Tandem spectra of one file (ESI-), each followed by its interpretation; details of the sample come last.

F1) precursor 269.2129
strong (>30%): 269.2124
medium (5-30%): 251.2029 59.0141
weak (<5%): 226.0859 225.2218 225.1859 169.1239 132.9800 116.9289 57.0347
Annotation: The ion is C16H29O3-. Likely class: Fatty Acyls. Elutes at 3.1 min. CE 28.
Annotated peaks: 269.2124 precursor; 251.2029 C16H27O2- (H2O lost); 225.2218 C15H29O- (CO2 lost); 225.1859 C14H25O2- (C2H4O lost); 169.1239 C10H17O2- (C6H12O lost); 59.0141 C2H3O2-; 57.0347 C3H5O-

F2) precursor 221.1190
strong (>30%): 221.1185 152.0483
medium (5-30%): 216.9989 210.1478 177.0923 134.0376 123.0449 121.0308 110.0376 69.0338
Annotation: The ion is C13H17O3-. Elutes at 3.0 min. CE 28.
Annotated peaks: 221.1185 precursor; 177.0923 C11H13O2- (C2H4O lost); 152.0483 C8H8O3-•; 123.0449 C7H7O2- (C6H10O lost); 110.0376 C6H6O2-•; 69.0338 C4H5O- (C9H12O2 lost)

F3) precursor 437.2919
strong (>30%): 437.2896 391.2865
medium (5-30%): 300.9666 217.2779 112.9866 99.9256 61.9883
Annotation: The ion is C25H41O6-. Likely class: Steroids and steroid derivatives. Elutes at 3.2 min. CE 28.
Annotated peaks: 437.2896 precursor; 391.2865 C24H39O4- (CH2O2 lost)

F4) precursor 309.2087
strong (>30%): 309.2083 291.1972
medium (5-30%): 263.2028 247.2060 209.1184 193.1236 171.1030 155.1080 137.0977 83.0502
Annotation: The ion is C18H29O4-. Elutes at 2.8 min. CE 28.
Annotated peaks: 309.2083 precursor; 291.1972 C18H27O3- (H2O lost); 263.2028 C17H27O2- (CH2O2 lost); 247.2060 C17H27O- (CH2O3 lost); 209.1184 C12H17O3- (C6H12O lost); 193.1236 C12H17O2- (C6H12O2 lost); 171.1030 C9H15O3- (C9H14O lost); 155.1080 C9H15O2- (C9H14O2 lost); 137.0977 C9H13O- (C9H16O3 lost); 83.0502 C5H7O-

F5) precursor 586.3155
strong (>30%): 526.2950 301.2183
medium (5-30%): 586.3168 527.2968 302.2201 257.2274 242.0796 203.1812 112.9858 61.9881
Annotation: LPC 20:5, C28H48NO7P, [M+HCOO]-; lysophosphatidylcholine by its class-specific fragments. Elutes at 3.2 min. CE 28.
Annotated peaks: 586.3168 precursor; 526.2950 C27H45NO7P- (C2H4O2 lost); 301.2183 C20H29O2-; 257.2274 C19H29-; 242.0796 C7H17NO6P-; 203.1812 C15H23-

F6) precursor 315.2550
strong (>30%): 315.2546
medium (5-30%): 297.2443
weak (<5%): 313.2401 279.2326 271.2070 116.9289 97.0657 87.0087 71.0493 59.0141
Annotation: The ion is C18H35O4-. Elutes at 3.2 min. CE 28.
Annotated peaks: 315.2546 precursor; 297.2443 C18H33O3- (H2O lost); 279.2326 C18H31O2- (2 H2O lost); 97.0657 C6H9O-; 87.0087 C3H3O3-; 59.0141 C2H3O2-

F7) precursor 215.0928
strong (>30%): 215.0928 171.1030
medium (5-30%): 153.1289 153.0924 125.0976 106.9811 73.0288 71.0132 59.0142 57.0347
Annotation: The ion is C10H15O5-. Elutes at 3.4 min. CE 28.
Annotated peaks: 215.0928 precursor; 171.1030 C9H15O3- (CO2 lost); 153.0924 C9H13O2- (CH2O3 lost); 125.0976 C8H13O- (C2H2O4 lost); 73.0288 C3H5O2- (C7H10O3 lost); 71.0132 C3H3O2- (C7H12O3 lost); 59.0142 C2H3O2- (C8H12O3 lost); 57.0347 C3H5O- (C7H10O4 lost)

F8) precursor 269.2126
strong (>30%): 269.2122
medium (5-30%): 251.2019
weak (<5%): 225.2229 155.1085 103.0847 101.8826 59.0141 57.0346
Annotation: The ion is C16H29O3-. Elutes at 3.4 min. CE 28.
Annotated peaks: 269.2122 precursor; 251.2019 C16H27O2- (H2O lost); 225.2229 C15H29O- (CO2 lost); 155.1085 C9H15O2- (C7H14O lost); 59.0141 C2H3O2-; 57.0346 C3H5O-

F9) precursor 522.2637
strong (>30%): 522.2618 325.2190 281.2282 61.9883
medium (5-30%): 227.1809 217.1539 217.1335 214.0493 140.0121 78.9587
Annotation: The ion is C27H41NO7P-. Likely class: Glycerophospholipids. Elutes at 3.3 min. CE 28.
Annotated peaks: 522.2618 precursor; 325.2190 C22H29O2- (C5H12NO5P lost); 281.2282 C21H29-; 227.1809 C17H23-; 214.0493 C5H13NO6P-; 140.0121 C2H7NO4P-; 78.9587 O3P-

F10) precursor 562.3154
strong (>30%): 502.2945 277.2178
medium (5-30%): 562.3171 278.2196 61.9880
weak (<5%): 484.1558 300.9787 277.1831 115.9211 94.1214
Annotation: Fragments are those of a lysophosphatidylcholine. Mass fits LPC 18:3, C26H48NO7P, as [M+HCOO]-. Double-bond position and branching are not determined. Elutes at 3.3 min. CE 28.
Annotated peaks: 562.3171 precursor; 502.2945 C25H45NO7P- (C2H4O2 lost); 277.2178 C18H29O2-

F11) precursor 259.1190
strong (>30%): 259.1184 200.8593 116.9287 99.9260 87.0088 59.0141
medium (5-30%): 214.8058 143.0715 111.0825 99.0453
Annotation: The ion is C12H19O6-. Elutes at 3.3 min. CE 28.
Annotated peaks: 259.1184 precursor; 143.0715 C7H11O3- (C5H8O3 lost); 111.0825 C7H11O- (C5H8O5 lost); 99.0453 C5H7O2- (C7H12O4 lost); 87.0088 C3H3O3- (C9H16O3 lost); 59.0141 C2H3O2-

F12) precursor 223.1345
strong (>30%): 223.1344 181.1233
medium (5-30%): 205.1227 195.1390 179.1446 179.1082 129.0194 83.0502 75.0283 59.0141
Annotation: The ion is C13H19O3-. Elutes at 2.8 min. CE 28.
Annotated peaks: 223.1344 precursor; 195.1390 C12H19O2- (CO lost); 181.1233 C11H17O2- (C2H2O lost); 179.1446 C12H19O- (CO2 lost); 179.1082 C11H15O2- (C2H4O lost); 83.0502 C5H7O- (C8H12O2 lost); 59.0141 C2H3O2- (C11H16O lost)

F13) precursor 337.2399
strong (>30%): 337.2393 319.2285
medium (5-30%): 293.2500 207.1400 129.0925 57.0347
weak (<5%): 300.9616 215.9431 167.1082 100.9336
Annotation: Tentative composition C20H33O4-. Elutes at 2.9 min. CE 28.
Annotated peaks: 337.2393 precursor; 319.2285 C20H31O3- (H2O lost); 293.2500 C19H33O2- (CO2 lost); 207.1400 C13H19O2- (C7H14O2 lost); 167.1082 C10H15O2- (C10H18O2 lost); 129.0925 C7H13O2-; 57.0347 C3H5O-

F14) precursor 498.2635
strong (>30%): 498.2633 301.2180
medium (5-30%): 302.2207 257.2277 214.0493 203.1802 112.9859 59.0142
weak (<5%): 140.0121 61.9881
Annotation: lysophosphatidylethanolamine; LPE 20:5; C25H42NO7P; [M-H]-. Elutes at 3.4 min. CE 28.
Annotated peaks: 498.2633 precursor; 301.2180 C20H29O2- (C5H12NO5P lost); 257.2277 C19H29-; 214.0493 C5H13NO6P-; 203.1802 C15H23-; 140.0121 C2H7NO4P-; 59.0142 C2H3O2-

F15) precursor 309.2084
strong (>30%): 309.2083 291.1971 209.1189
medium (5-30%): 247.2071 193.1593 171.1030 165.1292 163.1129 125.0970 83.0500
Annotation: The ion is C18H29O4-. Elutes at 3.1 min. CE 28.
Annotated peaks: 309.2083 precursor; 291.1971 C18H27O3- (H2O lost); 247.2071 C17H27O- (CH2O3 lost); 209.1189 C12H17O3- (C6H12O lost); 193.1593 C13H21O- (C5H8O3 lost); 171.1030 C9H15O3- (C9H14O lost); 165.1292 C11H17O- (C7H12O3 lost); 163.1129 C11H15O- (C7H14O3 lost); 125.0970 C8H13O- (C10H16O3 lost); 83.0500 C5H7O-

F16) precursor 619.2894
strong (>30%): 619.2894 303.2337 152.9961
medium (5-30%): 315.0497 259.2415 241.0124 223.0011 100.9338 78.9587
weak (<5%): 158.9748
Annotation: lysophosphatidylinositol; LPI 20:4; C29H49O12P; [M-H]-. Elutes at 3.4 min. CE 28.
Annotated peaks: 619.2894 precursor; 315.0497 C9H16O10P-; 303.2337 C20H31O2-; 241.0124 C6H10O8P-; 223.0011 C6H8O7P-; 152.9961 C3H6O5P-; 78.9587 O3P-

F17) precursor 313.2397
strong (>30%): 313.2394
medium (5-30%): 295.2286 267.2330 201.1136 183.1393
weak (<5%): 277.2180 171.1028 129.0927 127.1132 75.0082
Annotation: The ion is C18H33O4-. Likely class: Fatty Acyls. Elutes at 2.7 min. CE 28.
Annotated peaks: 313.2394 precursor; 295.2286 C18H31O3- (H2O lost); 277.2180 C18H29O2- (2 H2O lost); 267.2330 C17H31O2- (CH2O2 lost); 201.1136 C10H17O4- (C8H16 lost); 183.1393 C11H19O2- (C7H14O2 lost); 171.1028 C9H15O3- (C9H18O lost); 129.0927 C7H13O2- (C11H20O2 lost); 127.1132 C8H15O- (C10H18O3 lost); 75.0082 C2H3O3-

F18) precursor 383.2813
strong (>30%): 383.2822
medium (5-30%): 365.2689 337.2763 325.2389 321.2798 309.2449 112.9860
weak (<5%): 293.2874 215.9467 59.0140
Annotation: The ion is C22H39O5-. Elutes at 3.4 min. CE 28.
Annotated peaks: 383.2822 precursor; 365.2689 C22H37O4- (H2O lost); 337.2763 C21H37O3- (CH2O2 lost); 325.2389 C19H33O4- (C3H6O lost); 321.2798 C21H37O2- (CH2O3 lost); 309.2449 C19H33O3- (C3H6O2 lost); 59.0140 C2H3O2-

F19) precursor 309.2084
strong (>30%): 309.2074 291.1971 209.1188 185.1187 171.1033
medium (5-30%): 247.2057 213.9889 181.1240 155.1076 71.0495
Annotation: The ion is C18H29O4-. Elutes at 3.3 min. CE 28.
Annotated peaks: 309.2074 precursor; 291.1971 C18H27O3- (H2O lost); 209.1188 C12H17O3- (C6H12O lost); 185.1187 C10H17O3- (C8H12O lost); 181.1240 C11H17O2- (C7H12O2 lost); 171.1033 C9H15O3- (C9H14O lost); 155.1076 C9H15O2- (C9H14O2 lost); 71.0495 C4H7O-

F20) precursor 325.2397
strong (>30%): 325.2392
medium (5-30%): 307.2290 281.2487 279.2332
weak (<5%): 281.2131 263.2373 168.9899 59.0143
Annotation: The ion is C19H33O4-. Elutes at 3.1 min. CE 28.
Annotated peaks: 325.2392 precursor; 307.2290 C19H31O3- (H2O lost); 281.2487 C18H33O2- (CO2 lost); 281.2131 C17H29O3- (C2H4O lost); 279.2332 C18H31O2- (CH2O2 lost); 263.2373 C18H31O- (CH2O3 lost); 59.0143 C2H3O2-

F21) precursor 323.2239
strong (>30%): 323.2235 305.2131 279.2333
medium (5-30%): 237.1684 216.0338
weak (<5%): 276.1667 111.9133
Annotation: Tentative composition C19H31O4-. Elutes at 2.8 min. CE 28.
Annotated peaks: 323.2235 precursor; 305.2131 C19H29O3- (H2O lost); 279.2333 C18H31O2- (CO2 lost)

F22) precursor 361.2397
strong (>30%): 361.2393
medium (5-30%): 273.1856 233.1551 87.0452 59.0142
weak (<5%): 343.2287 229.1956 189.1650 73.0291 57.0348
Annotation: [M-H]- of C22H34O4. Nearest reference: FA 22:5;O2; the fit is partial. Belongs to fatty acid. Elutes at 2.8 min. CE 28.
Annotated peaks: 361.2393 precursor; 343.2287 C22H31O3- (H2O lost); 273.1856 C18H25O2- (C4H8O2 lost); 229.1956 C17H25- (C5H8O4 lost); 189.1650 C14H21- (C8H12O4 lost); 87.0452 C4H7O2-; 59.0142 C2H3O2-; 57.0348 C3H5O-

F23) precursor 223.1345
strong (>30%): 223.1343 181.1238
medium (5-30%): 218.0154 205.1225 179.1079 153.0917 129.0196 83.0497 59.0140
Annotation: The ion is C13H19O3-. Elutes at 3.2 min. CE 28.
Annotated peaks: 223.1343 precursor; 181.1238 C11H17O2- (C2H2O lost); 179.1079 C11H15O2- (C2H4O lost); 153.0917 C9H13O2- (C4H6O lost); 83.0497 C5H7O- (C8H12O2 lost); 59.0140 C2H3O2- (C11H16O lost)

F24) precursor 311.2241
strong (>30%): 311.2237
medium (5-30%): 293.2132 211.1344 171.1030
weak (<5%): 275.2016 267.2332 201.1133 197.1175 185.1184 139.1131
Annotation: The ion is C18H31O4-. Elutes at 2.8 min. CE 28.
Annotated peaks: 311.2237 precursor; 293.2132 C18H29O3- (H2O lost); 275.2016 C18H27O2- (2 H2O lost); 267.2332 C17H31O2- (CO2 lost); 211.1344 C12H19O3- (C6H12O lost); 201.1133 C10H17O4- (C8H14 lost); 185.1184 C10H17O3- (C8H14O lost); 171.1030 C9H15O3- (C9H16O lost); 139.1131 C9H15O- (C9H16O3 lost)

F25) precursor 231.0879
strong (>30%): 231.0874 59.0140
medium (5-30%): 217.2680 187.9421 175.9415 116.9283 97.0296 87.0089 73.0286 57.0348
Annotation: The ion is C10H15O6-. Elutes at 2.8 min. CE 28.
Annotated peaks: 231.0874 precursor; 97.0296 C5H5O2- (C5H10O4 lost); 87.0089 C3H3O3- (C7H12O3 lost); 59.0140 C2H3O2- (C8H12O4 lost); 57.0348 C3H5O- (C7H10O5 lost)

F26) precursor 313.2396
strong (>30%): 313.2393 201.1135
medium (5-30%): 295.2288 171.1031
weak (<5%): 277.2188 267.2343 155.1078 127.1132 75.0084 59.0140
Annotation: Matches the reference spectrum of FA 18:1;O2: C18H34O4, ion [M-H]-. Elutes at 2.9 min. CE 28.
Annotated peaks: 313.2393 precursor; 295.2288 C18H31O3- (H2O lost); 277.2188 C18H29O2- (2 H2O lost); 201.1135 C10H17O4- (C8H16 lost); 171.1031 C9H15O3- (C9H18O lost); 155.1078 C9H15O2- (C9H18O2 lost); 127.1132 C8H15O- (C10H18O3 lost)

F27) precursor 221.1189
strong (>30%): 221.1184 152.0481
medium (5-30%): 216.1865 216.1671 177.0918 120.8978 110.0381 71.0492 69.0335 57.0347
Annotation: The ion is C13H17O3-. Elutes at 2.9 min. CE 28.
Annotated peaks: 221.1184 precursor; 177.0918 C11H13O2- (C2H4O lost); 152.0481 C8H8O3-•; 110.0381 C6H6O2-•; 57.0347 C3H5O- (C10H12O2 lost)

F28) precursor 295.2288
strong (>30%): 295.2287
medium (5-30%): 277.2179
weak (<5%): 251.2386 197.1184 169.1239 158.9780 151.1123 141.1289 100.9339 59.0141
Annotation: The ion is C18H31O3-. Likely class: Fatty Acyls. Elutes at 3.3 min. CE 28.
Annotated peaks: 295.2287 precursor; 277.2179 C18H29O2- (H2O lost); 251.2386 C17H31O- (CO2 lost); 197.1184 C11H17O3- (C7H14 lost); 169.1239 C10H17O2- (C8H14O lost); 151.1123 C10H15O- (C8H16O2 lost); 141.1289 C9H17O- (C9H14O2 lost); 59.0141 C2H3O2-

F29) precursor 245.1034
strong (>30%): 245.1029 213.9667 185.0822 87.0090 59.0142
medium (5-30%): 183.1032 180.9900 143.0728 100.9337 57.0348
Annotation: The ion is C11H17O6-. Elutes at 3.3 min. CE 28.
Annotated peaks: 245.1029 precursor; 185.0822 C9H13O4- (C2H4O2 lost); 183.1032 C10H15O3- (CH2O3 lost); 87.0090 C3H3O3- (C8H14O3 lost); 59.0142 C2H3O2- (C9H14O4 lost); 57.0348 C3H5O- (C8H12O5 lost)

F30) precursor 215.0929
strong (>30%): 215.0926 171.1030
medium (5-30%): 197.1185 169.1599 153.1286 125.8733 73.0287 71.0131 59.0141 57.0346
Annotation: The ion is C10H15O5-. Elutes at 2.9 min. CE 28.
Annotated peaks: 215.0926 precursor; 171.1030 C9H15O3- (CO2 lost); 73.0287 C3H5O2- (C7H10O3 lost); 71.0131 C3H3O2- (C7H12O3 lost); 59.0141 C2H3O2- (C8H12O3 lost); 57.0346 C3H5O- (C7H10O4 lost)

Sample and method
Sample origin: Mus musculus
MS platform: Thermo Q Exactive HF hybrid Orbitrap
Material: liver
Medium: standard chow diet
Project: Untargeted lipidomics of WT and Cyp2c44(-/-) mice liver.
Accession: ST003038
